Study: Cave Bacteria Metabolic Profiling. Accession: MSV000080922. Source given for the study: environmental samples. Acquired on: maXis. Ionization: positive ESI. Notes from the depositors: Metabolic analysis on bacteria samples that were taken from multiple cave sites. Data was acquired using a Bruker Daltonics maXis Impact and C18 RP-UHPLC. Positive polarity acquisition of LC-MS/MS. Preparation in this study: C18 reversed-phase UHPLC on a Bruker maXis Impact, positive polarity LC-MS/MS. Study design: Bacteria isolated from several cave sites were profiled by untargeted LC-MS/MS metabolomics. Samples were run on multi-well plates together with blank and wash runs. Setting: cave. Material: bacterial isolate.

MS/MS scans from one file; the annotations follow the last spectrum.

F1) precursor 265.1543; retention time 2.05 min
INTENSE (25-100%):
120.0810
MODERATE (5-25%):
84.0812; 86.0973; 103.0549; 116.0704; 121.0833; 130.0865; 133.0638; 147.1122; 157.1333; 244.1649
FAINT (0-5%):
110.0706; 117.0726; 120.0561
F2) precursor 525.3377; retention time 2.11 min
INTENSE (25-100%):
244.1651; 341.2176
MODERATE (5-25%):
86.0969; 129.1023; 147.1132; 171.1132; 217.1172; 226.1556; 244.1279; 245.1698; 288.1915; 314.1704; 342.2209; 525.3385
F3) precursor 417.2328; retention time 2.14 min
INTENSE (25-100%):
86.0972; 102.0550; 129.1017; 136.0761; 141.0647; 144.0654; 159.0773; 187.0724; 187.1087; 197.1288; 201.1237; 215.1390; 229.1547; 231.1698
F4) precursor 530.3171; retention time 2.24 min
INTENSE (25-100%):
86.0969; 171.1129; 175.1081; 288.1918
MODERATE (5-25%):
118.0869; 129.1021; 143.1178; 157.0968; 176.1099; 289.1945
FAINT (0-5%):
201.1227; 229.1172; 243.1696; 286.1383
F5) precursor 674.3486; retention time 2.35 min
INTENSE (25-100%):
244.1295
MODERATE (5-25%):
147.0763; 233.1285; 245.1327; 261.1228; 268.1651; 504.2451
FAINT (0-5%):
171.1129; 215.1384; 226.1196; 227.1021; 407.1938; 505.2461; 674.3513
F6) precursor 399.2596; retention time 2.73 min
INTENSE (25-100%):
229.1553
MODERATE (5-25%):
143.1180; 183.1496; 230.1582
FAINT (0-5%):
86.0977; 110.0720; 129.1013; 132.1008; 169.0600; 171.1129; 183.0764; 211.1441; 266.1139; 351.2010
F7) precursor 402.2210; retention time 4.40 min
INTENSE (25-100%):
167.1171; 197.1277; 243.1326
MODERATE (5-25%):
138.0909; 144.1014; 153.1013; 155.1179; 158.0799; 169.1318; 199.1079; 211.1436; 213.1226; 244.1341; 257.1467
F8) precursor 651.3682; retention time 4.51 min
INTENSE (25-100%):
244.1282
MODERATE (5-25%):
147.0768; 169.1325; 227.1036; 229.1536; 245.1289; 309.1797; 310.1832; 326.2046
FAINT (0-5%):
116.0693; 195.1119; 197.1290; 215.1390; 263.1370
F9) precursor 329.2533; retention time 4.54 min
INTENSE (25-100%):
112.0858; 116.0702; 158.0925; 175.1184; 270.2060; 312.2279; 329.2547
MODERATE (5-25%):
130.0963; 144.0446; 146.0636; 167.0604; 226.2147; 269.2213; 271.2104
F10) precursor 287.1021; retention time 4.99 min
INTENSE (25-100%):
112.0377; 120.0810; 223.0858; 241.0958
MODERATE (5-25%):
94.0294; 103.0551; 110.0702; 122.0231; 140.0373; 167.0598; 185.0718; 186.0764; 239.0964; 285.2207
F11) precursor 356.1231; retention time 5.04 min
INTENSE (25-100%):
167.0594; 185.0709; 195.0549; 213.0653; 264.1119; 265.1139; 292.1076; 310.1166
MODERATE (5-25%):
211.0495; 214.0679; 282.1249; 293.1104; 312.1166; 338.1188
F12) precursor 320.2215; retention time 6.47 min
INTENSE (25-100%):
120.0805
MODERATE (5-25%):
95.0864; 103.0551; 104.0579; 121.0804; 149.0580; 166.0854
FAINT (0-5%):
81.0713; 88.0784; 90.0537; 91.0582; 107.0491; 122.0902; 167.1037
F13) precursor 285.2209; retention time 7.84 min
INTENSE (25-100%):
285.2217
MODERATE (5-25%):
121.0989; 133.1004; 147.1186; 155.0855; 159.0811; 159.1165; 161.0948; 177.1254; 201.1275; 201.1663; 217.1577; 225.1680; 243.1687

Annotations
F1 (265.1543): Ion C14H21N2O3+, likely [M+H]+ of C14H20N2O3; structure open. (p = 0.92).
Peaks: 157.1333 C8H17N2O+; 147.1122 C6H15N2O2+; 133.0638 C9H9O+; 130.0865 C6H12NO2+; 120.0810 C8H10N+; 116.0704 C5H10NO2+; 103.0549 C8H7+; 86.0973 C5H12N+; 84.0812 C5H10N+
F2 (525.3377): Ion C25H45N6O6+, likely [M+H]+ of C25H44N6O6; structure open. Class: Polypeptides.
Peaks: 525.3385 precursor; 314.1704 C14H24N3O5+; 288.1915 C13H26N3O4+; 244.1651 C11H22N3O3+; 226.1556 C11H20N3O2+; 171.1132 C8H15N2O2+; 147.1132 C6H15N2O2+; 129.1023 C6H13N2O+; 86.0969 C5H12N+
Chance of each structure for C25H44N6O6 [M+H]+: CCC(C)C(NC(=O)C(C)N)C(=O)N1CCCC1C(=O)N1CCCC1C(=O)NC(CCCCN)C(=O)O (in silico): 7%; CC(C)CC(NC(=O)C(C)N)C(=O)N1CCCC1C(=O)N1CCCC1C(=O)NC(CCCCN)C(=O)O (in silico): 5%; other: 88%
F3 (417.2328): Ion C18H33N4O7+, likely [M+H]+ of C18H32N4O7; structure open.
Peaks: 231.1698 C11H23N2O3+; 229.1547 C11H21N2O3+; 215.1390 C10H19N2O3+; 201.1237 C9H17N2O3+; 197.1288 C10H17N2O2+; 187.1087 C8H15N2O3+; 187.0724 C7H11N2O4+; 159.0773 C6H11N2O3+; 144.0654 C6H10NO3+; 141.0647 C6H9N2O2+; 136.0761 C8H10NO+; 129.1017 C6H13N2O+; 102.0550 C4H8NO2+; 86.0972 C5H12N+
F4 (530.3171): Ion C24H44N5O8+, likely [M+H]+ of C24H43N5O8; structure open.
Peaks: 288.1918 C13H26N3O4+; 243.1696 C12H23N2O3+; 201.1227 C9H17N2O3+; 175.1081 C7H15N2O3+; 171.1129 C8H15N2O2+; 157.0968 C7H13N2O2+; 143.1178 C7H15N2O+; 129.1021 C6H13N2O+; 118.0869 C5H12NO2+; 86.0969 C5H12N+
F5 (674.3486): Ion C32H48N7O9+, likely [M+H]+ of C32H47N7O9; structure open.
Peaks: 268.1651 C13H22N3O3+; 261.1228 C14H17N2O3+; 233.1285 C13H17N2O2+; 215.1384 C10H19N2O3+; 147.0763 C5H11N2O3+
Chance of each structure for C32H47N7O9 [M+H]+: CC(N)C(=O)NC(C(=O)N1CCCC1C(=O)NC(Cc1ccc(O)cc1)C(=O)N1CCCC1C(=O)NC(CCC(N)=O)C(=O)O)C(C)C: 51%; other: 49%
F6 (399.2596): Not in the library, but it fragments like diprotin A (CCC(C)C(N)C(=O)N1CCCC1C(=O)NC(C(=O)O)C(C)CC) offset by +57.0215 = +C2H3NO. Ion C19H35N4O5+, neutral C19H34N4O5. Treat the relationship as a lead only.
Peaks: 229.1553 C11H21N2O3+; 211.1441 C11H19N2O2+; 183.1496 C10H19N2O+; 183.0764 C8H11N2O3+; 143.1180 C7H15N2O+; 129.1013 C6H13N2O+; 86.0977 C5H12N+
F7 (402.2210): Ion C18H32N3O7+, likely [M+H]+ of C18H31N3O7; structure open. Class: Carboxylic acids and derivatives.
Peaks: 257.1467 C12H21N2O4+; 243.1326 C11H19N2O4+; 213.1226 C10H17N2O3+; 211.1436 C11H19N2O2+; 199.1079 C9H15N2O3+; 197.1277 C10H17N2O2+; 169.1318 C9H17N2O+; 167.1171 C9H15N2O+; 158.0799 C7H12NO3+; 155.1179 C8H15N2O+; 153.1013 C8H13N2O+; 144.1014 C7H14NO2+; 138.0909 C8H12NO+
F8 (651.3682): Ion formula C31H51N6O9+; adduct and structure open.
Peaks: 229.1536 C11H21N2O3+; 215.1390 C10H19N2O3+; 197.1290 C10H17N2O2+; 169.1325 C9H17N2O+; 147.0768 C5H11N2O3+
F9 (329.2533): [M+H]+ of C16H32N4O3. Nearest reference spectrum C10:0 N-Acyl Arginine, CCCCCCCCCC(=O)NC(CCCN=C(N)N)C(=O)O; the fit is partial, so an isomer is as likely.
Peaks: 329.2547 precursor; 312.2279 C16H30N3O3+ (NH3 lost); 270.2060 C15H28NO3+ (CH5N3 lost); 269.2213 C15H29N2O2+ (CH4N2O lost); 226.2147 C14H28NO+; 175.1184 C6H15N4O2+; 158.0925 C6H12N3O2+; 130.0963 C5H12N3O+; 116.0702 C5H10NO2+; 112.0858 C5H10N3+
F10 (287.1021): Ion C15H15N2O4+, likely [M+H]+ of C15H14N2O4; structure open. (p = 0.82).
Peaks: 241.0958 C14H13N2O2+ (CH2O2 lost); 223.0858 C14H11N2O+ (CH2O2 + H2O lost); 185.0718 C11H9N2O+; 167.0598 C11H7N2+; 122.0231 C6H4NO2+; 120.0810 C8H10N+; 112.0377 C5H6NO2+; 103.0551 C8H7+; 94.0294 C5H4NO+
F11 (356.1231): Ion C18H18N3O5+, likely [M+H]+ of C18H17N3O5; structure open. (p = 0.91).
Peaks: 310.1166 C17H16N3O3+ (CH2O2 lost); 292.1076 C17H14N3O2+ (CH2O2 + H2O lost); 282.1249 C16H16N3O2+ (C2H2O3 lost); 264.1119 C16H14N3O+ (C2H4O4 lost); 213.0653 C12H9N2O2+; 211.0495 C12H7N2O2+; 195.0549 C12H7N2O+; 185.0709 C11H9N2O+; 167.0594 C11H7N2+
Chance of each structure for C18H17N3O5 [M+H]+: CC(C)C(NC(=O)c1nc(C(=O)O)cc2c1[nH]c1ccccc12)C(=O)O (in silico): 21%; other: 79%
F12 (320.2215): C19H29NO3, [M+H]+: Phe-C10:0 or an isomer (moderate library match). c1(CC(NC(=O)CCCCCCCCC)C(=O)O)ccccc1.
Peaks: 166.0854 C9H12NO2+; 149.0580 C9H9O2+; 120.0805 C8H10N+; 107.0491 C7H7O+; 103.0551 C8H7+; 95.0864 C7H11+
F13 (285.2209): Best ion formula, uncertain: C20H29O+. (p = 0.84).
Peaks: 285.2217 precursor; 217.1577 C15H21O+ (C5H8 lost); 201.1663 C15H21+ (C5H8O lost); 201.1275 C14H17O+ (C6H12 lost); 177.1254 C12H17O+; 161.0948 C11H13O+; 159.1165 C12H15+; 159.0811 C11H11O+; 155.0855 C12H11+; 147.1186 C11H15+; 133.1004 C10H13+
